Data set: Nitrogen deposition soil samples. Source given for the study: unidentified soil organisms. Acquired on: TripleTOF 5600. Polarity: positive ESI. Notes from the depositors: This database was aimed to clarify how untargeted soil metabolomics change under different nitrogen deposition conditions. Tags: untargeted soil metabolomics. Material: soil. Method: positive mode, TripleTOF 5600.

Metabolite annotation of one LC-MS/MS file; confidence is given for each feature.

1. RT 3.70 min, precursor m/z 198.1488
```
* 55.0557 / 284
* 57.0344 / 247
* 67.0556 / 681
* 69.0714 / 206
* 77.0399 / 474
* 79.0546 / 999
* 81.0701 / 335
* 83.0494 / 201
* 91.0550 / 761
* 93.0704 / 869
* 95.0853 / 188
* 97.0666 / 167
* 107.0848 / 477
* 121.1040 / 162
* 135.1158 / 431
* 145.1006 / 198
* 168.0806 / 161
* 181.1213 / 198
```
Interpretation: Ion formula C11H20NO2+; adduct and structure open.
Peak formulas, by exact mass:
  55.0557 = C4H7+
  57.0344 = C3H5O+
  67.0556 = C5H7+
  69.0714 = C5H9+
  77.0399 = C6H5+
  79.0546 = C6H7+
  81.0701 = C6H9+
  83.0494 = C5H7O+
  91.0550 = C7H7+
  93.0704 = C7H9+
  95.0853 = C7H11+
  107.0848 = C8H11+
  135.1158 = C10H15+
  145.1006 = C11H13+
  181.1213 = C11H17O2+

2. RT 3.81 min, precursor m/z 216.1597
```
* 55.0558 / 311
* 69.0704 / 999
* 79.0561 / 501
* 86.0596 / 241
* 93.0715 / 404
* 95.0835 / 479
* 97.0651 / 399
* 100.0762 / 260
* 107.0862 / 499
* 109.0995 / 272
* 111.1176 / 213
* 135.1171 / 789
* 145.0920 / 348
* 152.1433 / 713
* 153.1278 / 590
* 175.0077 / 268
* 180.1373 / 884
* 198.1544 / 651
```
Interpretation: Likely formula C11H21NO3 ([M+H]+, ion C11H22NO3+). Class: Fatty Acyls.
Candidates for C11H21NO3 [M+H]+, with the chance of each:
  11-amino-11-oxoundecanoic acid, NC(=O)CCCCCCCCCC(=O)O (in silico), p=0.18
  something else, p=0.82
Peak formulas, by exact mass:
  55.0558 = C4H7+
  69.0704 = C5H9+
  86.0596 = C4H8NO+
  97.0651 = C6H9O+
  100.0762 = C5H10NO+
  107.0862 = C8H11+
  109.0995 = C8H13+
  111.1176 = C8H15+
  135.1171 = C10H15+
  152.1433 = C10H18N+
  153.1278 = C10H17O+
  180.1373 = C11H18NO+

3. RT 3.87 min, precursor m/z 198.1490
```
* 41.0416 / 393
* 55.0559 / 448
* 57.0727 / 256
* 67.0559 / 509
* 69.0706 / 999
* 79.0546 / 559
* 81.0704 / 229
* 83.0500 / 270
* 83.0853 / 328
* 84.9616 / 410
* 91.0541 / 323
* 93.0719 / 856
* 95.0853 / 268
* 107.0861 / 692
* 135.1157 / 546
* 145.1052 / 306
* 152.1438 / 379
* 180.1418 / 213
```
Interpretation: Ion formula C11H20NO2+; adduct and structure open.
Candidates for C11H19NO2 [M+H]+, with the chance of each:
  azacyclododecane-2,12-dione, O=C1CCCCCCCCCC(=O)N1, p=0.13
  something else, p=0.87
Peak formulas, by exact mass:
  55.0559 = C4H7+
  69.0706 = C5H9+
  79.0546 = C6H7+
  81.0704 = C6H9+
  83.0500 = C5H7O+
  83.0853 = C6H11+
  91.0541 = C7H7+
  95.0853 = C7H11+
  107.0861 = C8H11+
  135.1157 = C10H15+
  152.1438 = C10H18N+

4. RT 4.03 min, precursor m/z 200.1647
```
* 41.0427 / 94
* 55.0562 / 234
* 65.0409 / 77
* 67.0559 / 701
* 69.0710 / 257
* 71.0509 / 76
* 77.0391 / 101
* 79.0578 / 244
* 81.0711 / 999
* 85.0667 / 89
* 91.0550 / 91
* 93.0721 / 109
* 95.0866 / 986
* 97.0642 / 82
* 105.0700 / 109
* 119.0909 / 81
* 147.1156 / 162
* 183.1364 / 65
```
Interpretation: Ion formula C11H22NO2+; adduct and structure open.
Peak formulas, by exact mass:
  69.0710 = C5H9+
  77.0391 = C6H5+
  81.0711 = C6H9+
  91.0550 = C7H7+
  95.0866 = C7H11+
  97.0642 = C6H9O+
  105.0700 = C8H9+
  147.1156 = C11H15+
  183.1364 = C11H19O2+

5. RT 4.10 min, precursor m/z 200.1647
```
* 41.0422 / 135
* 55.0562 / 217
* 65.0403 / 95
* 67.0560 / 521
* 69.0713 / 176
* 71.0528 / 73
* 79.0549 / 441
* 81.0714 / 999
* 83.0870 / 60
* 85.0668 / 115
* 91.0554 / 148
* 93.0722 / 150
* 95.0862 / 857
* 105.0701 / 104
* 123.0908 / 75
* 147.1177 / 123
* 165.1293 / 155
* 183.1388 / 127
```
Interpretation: Ion formula C11H22NO2+; adduct and structure open.
Peak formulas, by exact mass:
  69.0713 = C5H9+
  79.0549 = C6H7+
  81.0714 = C6H9+
  83.0870 = C6H11+
  91.0554 = C7H7+
  95.0862 = C7H11+
  105.0701 = C8H9+
  147.1177 = C11H15+
  183.1388 = C11H19O2+

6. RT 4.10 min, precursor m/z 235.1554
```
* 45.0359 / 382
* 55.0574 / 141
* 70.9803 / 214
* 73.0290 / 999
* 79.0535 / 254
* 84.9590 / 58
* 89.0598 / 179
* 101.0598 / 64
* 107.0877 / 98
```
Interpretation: Likely formula C11H22O5 ([M+H]+, ion C11H23O5+). Class: Carboxylic acids and derivatives.
Candidates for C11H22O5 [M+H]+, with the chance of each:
  2-[2-(2-butoxyethoxy)ethoxy]ethyl formate, CCCCOCCOCCOCCOC=O, p=0.20
  something else, p=0.80
Peak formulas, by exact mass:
  73.0290 = C3H5O2+
  79.0535 = C6H7+
  89.0598 = C4H9O2+
  101.0598 = C5H9O2+

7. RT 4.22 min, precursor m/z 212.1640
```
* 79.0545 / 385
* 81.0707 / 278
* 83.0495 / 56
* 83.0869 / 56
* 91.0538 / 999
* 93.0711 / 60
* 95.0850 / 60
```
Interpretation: Ion formula C12H22NO2+; adduct and structure open.
Peak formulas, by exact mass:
  79.0545 = C6H7+
  81.0707 = C6H9+
  83.0495 = C5H7O+
  83.0869 = C6H11+
  91.0538 = C7H7+
  93.0711 = C7H9+
  95.0850 = C7H11+

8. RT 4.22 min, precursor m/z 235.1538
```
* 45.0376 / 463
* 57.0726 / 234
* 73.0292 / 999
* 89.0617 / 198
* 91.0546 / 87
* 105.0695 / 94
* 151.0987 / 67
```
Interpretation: Likely formula C11H22O5 ([M+H]+, ion C11H23O5+). Class: Carboxylic acids and derivatives.
Candidates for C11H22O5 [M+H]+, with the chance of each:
  2-[2-(2-butoxyethoxy)ethoxy]ethyl formate, CCCCOCCOCCOCCOC=O, p=0.20
  something else, p=0.80
Peak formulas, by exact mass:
  73.0292 = C3H5O2+
  91.0546 = C7H7+
  105.0695 = C8H9+

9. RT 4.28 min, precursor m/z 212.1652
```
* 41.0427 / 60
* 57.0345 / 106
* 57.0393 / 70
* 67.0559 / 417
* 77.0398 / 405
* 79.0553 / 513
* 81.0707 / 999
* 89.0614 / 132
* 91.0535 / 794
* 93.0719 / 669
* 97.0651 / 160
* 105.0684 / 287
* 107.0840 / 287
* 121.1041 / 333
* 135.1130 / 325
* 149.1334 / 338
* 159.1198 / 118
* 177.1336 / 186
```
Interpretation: Ion formula C12H22NO2+; adduct and structure open.
Peak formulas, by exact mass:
  57.0345 = C3H5O+
  77.0398 = C6H5+
  79.0553 = C6H7+
  81.0707 = C6H9+
  91.0535 = C7H7+
  97.0651 = C6H9O+
  105.0684 = C8H9+
  107.0840 = C8H11+
  149.1334 = C11H17+

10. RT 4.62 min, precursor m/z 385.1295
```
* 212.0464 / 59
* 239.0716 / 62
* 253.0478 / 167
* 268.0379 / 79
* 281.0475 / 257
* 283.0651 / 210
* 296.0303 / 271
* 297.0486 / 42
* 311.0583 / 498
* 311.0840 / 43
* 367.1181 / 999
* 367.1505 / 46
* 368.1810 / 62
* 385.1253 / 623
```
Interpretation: Likely formula C21H20O7 ([M+H]+, ion C21H21O7+). Class: Isoflavonoids.
Peak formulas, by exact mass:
  239.0716 = C15H11O3+
  253.0478 = C15H9O4+
  367.1181 = C21H19O6+
  385.1253 = C21H21O7+ (precursor)

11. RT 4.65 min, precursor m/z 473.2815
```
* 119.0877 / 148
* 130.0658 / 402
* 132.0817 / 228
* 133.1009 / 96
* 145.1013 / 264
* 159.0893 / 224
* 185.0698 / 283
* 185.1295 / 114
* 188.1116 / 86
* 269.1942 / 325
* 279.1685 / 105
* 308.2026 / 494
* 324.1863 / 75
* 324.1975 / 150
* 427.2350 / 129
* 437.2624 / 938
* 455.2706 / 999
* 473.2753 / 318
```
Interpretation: Ion formula C30H37N2O3+; adduct and structure open. Another ion of the same compound would help confirm this.
Peak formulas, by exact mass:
  130.0658 = C9H8N+
  132.0817 = C9H10N+
  133.1009 = C10H13+
  145.1013 = C11H13+
  185.0698 = C11H9N2O+
  185.1295 = C9H17N2O2+
  279.1685 = C15H23N2O3+
  308.2026 = C21H26NO+
  324.1975 = C21H26NO2+
  427.2350 = C28H31N2O2+
  437.2624 = C30H33N2O+
  455.2706 = C30H35N2O2+
  473.2753 = C30H37N2O3+ (precursor)

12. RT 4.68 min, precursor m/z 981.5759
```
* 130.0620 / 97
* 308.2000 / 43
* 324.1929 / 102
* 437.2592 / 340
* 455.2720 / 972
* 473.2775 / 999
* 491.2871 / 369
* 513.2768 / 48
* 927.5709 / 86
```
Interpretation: Ion formula C60H77N4O8+; adduct and structure open. Another ion of the same compound would help confirm this.
Peak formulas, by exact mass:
  308.2000 = C21H26NO+

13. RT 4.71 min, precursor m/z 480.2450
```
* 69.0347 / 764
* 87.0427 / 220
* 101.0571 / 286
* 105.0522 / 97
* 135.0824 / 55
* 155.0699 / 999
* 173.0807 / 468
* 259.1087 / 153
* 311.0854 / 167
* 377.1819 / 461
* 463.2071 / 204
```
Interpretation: Likely formula C21H34O11 ([M+NH4]+, ion C21H38NO11+). Class: Carboxylic acids and derivatives.
Candidates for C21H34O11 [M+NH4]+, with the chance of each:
  COC(=O)CC(C)OC(=O)CC(C)OC(=O)CC(C)OC(=O)CC(C)OC(=O)CC(C)O (in silico), p=0.20
  something else, p=0.80
Peak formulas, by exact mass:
  69.0347 = C4H5O+
  87.0427 = C4H7O2+
  155.0699 = C8H11O3+
  173.0807 = C8H13O4+
  259.1087 = C19H15O+
  377.1819 = C17H29O9+

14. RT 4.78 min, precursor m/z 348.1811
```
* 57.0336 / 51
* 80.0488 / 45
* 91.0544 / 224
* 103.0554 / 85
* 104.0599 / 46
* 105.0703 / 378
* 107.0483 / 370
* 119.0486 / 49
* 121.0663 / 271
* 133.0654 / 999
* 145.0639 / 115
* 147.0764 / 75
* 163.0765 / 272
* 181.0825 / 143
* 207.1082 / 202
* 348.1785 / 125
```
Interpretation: Ion formula C19H26NO5+; adduct and structure open.
Peak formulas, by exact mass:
  57.0336 = C3H5O+
  91.0544 = C7H7+
  103.0554 = C8H7+
  105.0703 = C8H9+
  107.0483 = C7H7O+
  119.0486 = C8H7O+
  121.0663 = C8H9O+
  133.0654 = C9H9O+
  145.0639 = C10H9O+
  163.0765 = C10H11O2+
  348.1785 = C19H26NO5+ (precursor)

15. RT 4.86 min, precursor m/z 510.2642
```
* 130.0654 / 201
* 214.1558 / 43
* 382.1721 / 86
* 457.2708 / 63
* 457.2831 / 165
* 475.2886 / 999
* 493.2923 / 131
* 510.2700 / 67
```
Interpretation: No annotation.

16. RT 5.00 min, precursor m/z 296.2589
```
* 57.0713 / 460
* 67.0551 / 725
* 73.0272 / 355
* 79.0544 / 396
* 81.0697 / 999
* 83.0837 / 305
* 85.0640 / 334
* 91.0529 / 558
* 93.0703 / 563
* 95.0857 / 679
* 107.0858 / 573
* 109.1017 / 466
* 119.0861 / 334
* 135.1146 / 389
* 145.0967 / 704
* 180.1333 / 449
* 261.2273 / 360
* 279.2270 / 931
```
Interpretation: Ion formula C18H34NO2+; adduct and structure open.
Peak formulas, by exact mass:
  57.0713 = C4H9+
  67.0551 = C5H7+
  73.0272 = C3H5O2+
  79.0544 = C6H7+
  81.0697 = C6H9+
  83.0837 = C6H11+
  85.0640 = C5H9O+
  91.0529 = C7H7+
  93.0703 = C7H9+
  95.0857 = C7H11+
  107.0858 = C8H11+
  109.1017 = C8H13+
  119.0861 = C9H11+

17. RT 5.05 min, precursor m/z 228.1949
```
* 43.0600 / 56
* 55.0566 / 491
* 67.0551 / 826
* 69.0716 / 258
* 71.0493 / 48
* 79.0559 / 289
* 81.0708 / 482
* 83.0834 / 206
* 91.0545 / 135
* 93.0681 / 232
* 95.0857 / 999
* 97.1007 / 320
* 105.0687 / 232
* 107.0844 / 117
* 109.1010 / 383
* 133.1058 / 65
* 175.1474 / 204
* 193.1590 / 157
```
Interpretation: Ion formula C13H26NO2+; adduct and structure open.
Peak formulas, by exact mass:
  67.0551 = C5H7+
  71.0493 = C4H7O+
  81.0708 = C6H9+
  91.0545 = C7H7+
  93.0681 = C7H9+
  95.0857 = C7H11+
  97.1007 = C7H13+
  105.0687 = C8H9+
  107.0844 = C8H11+
  109.1010 = C8H13+
  175.1474 = C13H19+
  193.1590 = C13H21O+

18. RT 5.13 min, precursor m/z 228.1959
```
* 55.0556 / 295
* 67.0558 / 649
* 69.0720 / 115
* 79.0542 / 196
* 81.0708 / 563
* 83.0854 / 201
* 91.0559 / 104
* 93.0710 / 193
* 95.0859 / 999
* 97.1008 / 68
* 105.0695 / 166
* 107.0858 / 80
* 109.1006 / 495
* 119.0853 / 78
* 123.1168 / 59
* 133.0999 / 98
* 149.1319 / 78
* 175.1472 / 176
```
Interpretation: Ion formula C13H26NO2+; adduct and structure open.
Peak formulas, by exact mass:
  55.0556 = C4H7+
  67.0558 = C5H7+
  79.0542 = C6H7+
  81.0708 = C6H9+
  83.0854 = C6H11+
  93.0710 = C7H9+
  95.0859 = C7H11+
  97.1008 = C7H13+
  105.0695 = C8H9+
  107.0858 = C8H11+
  109.1006 = C8H13+
  119.0853 = C9H11+
  123.1168 = C9H15+
  133.0999 = C10H13+
  149.1319 = C11H17+
  175.1472 = C13H19+

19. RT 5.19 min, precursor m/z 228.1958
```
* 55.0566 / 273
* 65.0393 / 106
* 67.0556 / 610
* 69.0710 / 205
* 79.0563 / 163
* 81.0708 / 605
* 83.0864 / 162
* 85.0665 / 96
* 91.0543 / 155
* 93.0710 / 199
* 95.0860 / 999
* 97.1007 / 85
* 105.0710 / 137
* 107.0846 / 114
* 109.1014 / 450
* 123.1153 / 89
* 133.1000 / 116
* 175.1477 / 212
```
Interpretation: Ion formula C13H26NO2+; adduct and structure open.
Peak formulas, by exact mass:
  65.0393 = C5H5+
  67.0556 = C5H7+
  69.0710 = C5H9+
  81.0708 = C6H9+
  83.0864 = C6H11+
  91.0543 = C7H7+
  93.0710 = C7H9+
  95.0860 = C7H11+
  97.1007 = C7H13+
  105.0710 = C8H9+
  107.0846 = C8H11+
  109.1014 = C8H13+
  123.1153 = C9H15+
  133.1000 = C10H13+
  175.1477 = C13H19+

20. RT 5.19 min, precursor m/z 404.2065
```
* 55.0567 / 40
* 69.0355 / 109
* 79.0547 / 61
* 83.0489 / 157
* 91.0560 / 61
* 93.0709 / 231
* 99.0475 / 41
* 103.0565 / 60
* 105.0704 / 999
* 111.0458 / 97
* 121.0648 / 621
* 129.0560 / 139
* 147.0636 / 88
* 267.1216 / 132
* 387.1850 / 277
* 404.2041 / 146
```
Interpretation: Likely formula C22H26O6 ([M+NH4]+, ion C22H30NO6+).
Candidates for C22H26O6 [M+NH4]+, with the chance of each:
  Cc1ccc(C2OC3COC(c4ccc(C)cc4)OC3C(C(O)CO)O2)cc1, p=0.47
  Cc1cccc(C2OC3COC(c4cccc(C)c4)OC3C(C(O)CO)O2)c1, p=0.06
  Cc1ccccc1C1OC2COC(c3ccccc3C)OC2C(C(O)CO)O1, p=0.05
  Cc1ccc(C2OCC(C3OC(c4ccc(C)cc4)OC3C(O)CO)O2)cc1, p=0.04
  something else, p=0.38
Peak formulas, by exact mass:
  79.0547 = C6H7+
  83.0489 = C5H7O+
  93.0709 = C7H9+
  105.0704 = C8H9+
  121.0648 = C8H9O+
  129.0560 = C6H9O3+
  147.0636 = C6H11O4+
  267.1216 = C14H19O5+
  404.2041 = C22H30NO6+ (precursor)

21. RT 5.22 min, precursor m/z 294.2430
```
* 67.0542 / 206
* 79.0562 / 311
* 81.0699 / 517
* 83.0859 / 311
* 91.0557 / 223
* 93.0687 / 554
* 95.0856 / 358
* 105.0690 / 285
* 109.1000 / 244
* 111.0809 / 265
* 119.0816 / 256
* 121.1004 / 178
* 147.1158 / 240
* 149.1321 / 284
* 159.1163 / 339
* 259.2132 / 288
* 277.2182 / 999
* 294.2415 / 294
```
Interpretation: Ion formula C18H32NO2+; adduct and structure open.
Peak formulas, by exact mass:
  67.0542 = C5H7+
  81.0699 = C6H9+
  83.0859 = C6H11+
  91.0557 = C7H7+
  93.0687 = C7H9+
  95.0856 = C7H11+
  105.0690 = C8H9+
  109.1000 = C8H13+
  111.0809 = C7H11O+
  121.1004 = C9H13+
  147.1158 = C11H15+
  149.1321 = C11H17+
  159.1163 = C12H15+
  277.2182 = C18H29O2+
  294.2415 = C18H32NO2+ (precursor)

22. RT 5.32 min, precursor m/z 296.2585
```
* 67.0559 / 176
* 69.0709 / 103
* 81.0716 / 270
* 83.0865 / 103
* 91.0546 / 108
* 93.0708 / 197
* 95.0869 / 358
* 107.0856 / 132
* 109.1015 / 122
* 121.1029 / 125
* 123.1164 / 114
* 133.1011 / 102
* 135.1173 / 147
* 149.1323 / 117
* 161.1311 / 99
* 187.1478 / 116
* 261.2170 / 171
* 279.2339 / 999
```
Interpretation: Ion formula C18H34NO2+; adduct and structure open.
Peak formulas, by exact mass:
  69.0709 = C5H9+
  83.0865 = C6H11+
  91.0546 = C7H7+
  93.0708 = C7H9+
  95.0869 = C7H11+
  107.0856 = C8H11+
  109.1015 = C8H13+
  123.1164 = C9H15+
  133.1011 = C10H13+
  135.1173 = C10H15+
  149.1323 = C11H17+
  161.1311 = C12H17+
  279.2339 = C18H31O2+

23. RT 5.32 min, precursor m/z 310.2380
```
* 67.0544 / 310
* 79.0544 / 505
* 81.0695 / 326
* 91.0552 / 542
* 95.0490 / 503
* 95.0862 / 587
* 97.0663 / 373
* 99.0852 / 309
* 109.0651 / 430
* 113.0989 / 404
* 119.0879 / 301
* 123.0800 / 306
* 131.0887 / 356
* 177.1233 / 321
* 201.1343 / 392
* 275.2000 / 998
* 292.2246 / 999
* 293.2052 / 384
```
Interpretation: Ion formula C18H32NO3+; adduct and structure open.
Peak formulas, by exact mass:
  67.0544 = C5H7+
  79.0544 = C6H7+
  81.0695 = C6H9+
  91.0552 = C7H7+
  95.0490 = C6H7O+
  95.0862 = C7H11+
  97.0663 = C6H9O+
  109.0651 = C7H9O+
  123.0800 = C8H11O+
  275.2000 = C18H27O2+
  292.2246 = C18H30NO2+

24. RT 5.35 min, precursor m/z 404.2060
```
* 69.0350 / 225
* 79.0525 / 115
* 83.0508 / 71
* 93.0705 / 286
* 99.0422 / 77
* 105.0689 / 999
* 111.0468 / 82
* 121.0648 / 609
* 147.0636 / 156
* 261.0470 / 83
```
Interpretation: Likely formula C22H26O6 ([M+NH4]+, ion C22H30NO6+).
Candidates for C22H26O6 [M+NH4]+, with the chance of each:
  Cc1ccc(C2OC3COC(c4ccc(C)cc4)OC3C(C(O)CO)O2)cc1, p=0.47
  Cc1ccc(C2OCC(C(O)C(O)C3COC(c4ccc(C)cc4)O3)O2)cc1, p=0.09
  Cc1ccccc1C1OC2COC(c3ccccc3C)OC2C(C(O)CO)O1, p=0.04
  Cc1ccc(C2OCC(C3OC(c4ccc(C)cc4)OC3C(O)CO)O2)cc1, p=0.03
  something else, p=0.37
Peak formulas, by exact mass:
  69.0350 = C4H5O+
  79.0525 = C6H7+
  93.0705 = C7H9+
  99.0422 = C5H7O2+
  105.0689 = C8H9+
  121.0648 = C8H9O+
  147.0636 = C6H11O4+

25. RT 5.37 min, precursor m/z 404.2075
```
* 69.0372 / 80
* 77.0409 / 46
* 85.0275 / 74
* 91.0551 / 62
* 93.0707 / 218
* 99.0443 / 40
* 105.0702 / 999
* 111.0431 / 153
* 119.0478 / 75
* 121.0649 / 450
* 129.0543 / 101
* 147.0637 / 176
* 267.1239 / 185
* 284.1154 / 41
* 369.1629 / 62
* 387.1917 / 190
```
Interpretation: Likely formula C22H26O6 ([M+NH4]+, ion C22H30NO6+).
Candidates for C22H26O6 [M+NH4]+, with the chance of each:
  Cc1ccc(C2OC3COC(c4ccc(C)cc4)OC3C(C(O)CO)O2)cc1, p=0.47
  Cc1ccc(C2OCC(C(O)C(O)C3COC(c4ccc(C)cc4)O3)O2)cc1, p=0.09
  Cc1ccccc1C1OC2COC(c3ccccc3C)OC2C(C(O)CO)O1, p=0.04
  Cc1ccc(C2OCC(C3OC(c4ccc(C)cc4)OC3C(O)CO)O2)cc1, p=0.03
  something else, p=0.37
Peak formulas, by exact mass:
  85.0275 = C4H5O2+
  91.0551 = C7H7+
  93.0707 = C7H9+
  99.0443 = C5H7O2+
  105.0702 = C8H9+
  111.0431 = C6H7O2+
  119.0478 = C8H7O+
  121.0649 = C8H9O+
  129.0543 = C6H9O3+
  147.0637 = C6H11O4+
  267.1239 = C14H19O5+
  284.1154 = C13H18NO6+

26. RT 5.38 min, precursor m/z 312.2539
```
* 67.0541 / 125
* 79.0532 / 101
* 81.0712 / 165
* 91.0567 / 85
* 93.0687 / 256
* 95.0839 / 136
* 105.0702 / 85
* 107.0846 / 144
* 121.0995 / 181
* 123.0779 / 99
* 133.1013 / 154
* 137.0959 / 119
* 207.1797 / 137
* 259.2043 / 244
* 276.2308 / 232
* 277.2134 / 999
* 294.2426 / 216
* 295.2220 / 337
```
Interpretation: Ion formula C18H34NO3+; adduct and structure open.
Peak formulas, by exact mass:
  67.0541 = C5H7+
  79.0532 = C6H7+
  81.0712 = C6H9+
  93.0687 = C7H9+
  95.0839 = C7H11+
  105.0702 = C8H9+
  107.0846 = C8H11+
  121.0995 = C9H13+
  133.1013 = C10H13+
  137.0959 = C9H13O+
  259.2043 = C18H27O+
  276.2308 = C18H30NO+
  277.2134 = C18H29O2+
  294.2426 = C18H32NO2+

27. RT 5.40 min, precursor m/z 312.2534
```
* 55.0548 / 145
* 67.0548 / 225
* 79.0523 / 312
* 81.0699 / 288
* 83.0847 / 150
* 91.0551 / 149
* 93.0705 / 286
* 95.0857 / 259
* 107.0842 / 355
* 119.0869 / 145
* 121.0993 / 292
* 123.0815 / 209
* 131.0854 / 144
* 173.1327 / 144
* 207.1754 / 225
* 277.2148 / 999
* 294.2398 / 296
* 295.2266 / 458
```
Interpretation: Ion formula C18H34NO3+; adduct and structure open.
Peak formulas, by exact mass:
  55.0548 = C4H7+
  67.0548 = C5H7+
  81.0699 = C6H9+
  83.0847 = C6H11+
  91.0551 = C7H7+
  93.0705 = C7H9+
  95.0857 = C7H11+
  107.0842 = C8H11+
  119.0869 = C9H11+
  121.0993 = C9H13+
  123.0815 = C8H11O+
  131.0854 = C10H11+
  207.1754 = C14H23O+
  277.2148 = C18H29O2+
  294.2398 = C18H32NO2+
  295.2266 = C18H31O3+

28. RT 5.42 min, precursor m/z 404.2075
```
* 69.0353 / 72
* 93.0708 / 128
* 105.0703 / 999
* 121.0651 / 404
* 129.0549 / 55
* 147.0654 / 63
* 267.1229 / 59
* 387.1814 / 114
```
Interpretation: Ion formula C22H30NO6+; adduct and structure open.
Peak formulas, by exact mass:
  93.0708 = C7H9+
  105.0703 = C8H9+
  121.0651 = C8H9O+
  129.0549 = C6H9O3+
  147.0654 = C6H11O4+
  267.1229 = C14H19O5+
  387.1814 = C22H27O6+

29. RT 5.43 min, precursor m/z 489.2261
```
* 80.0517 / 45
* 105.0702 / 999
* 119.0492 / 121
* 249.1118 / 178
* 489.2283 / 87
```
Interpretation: No confident match or formula.
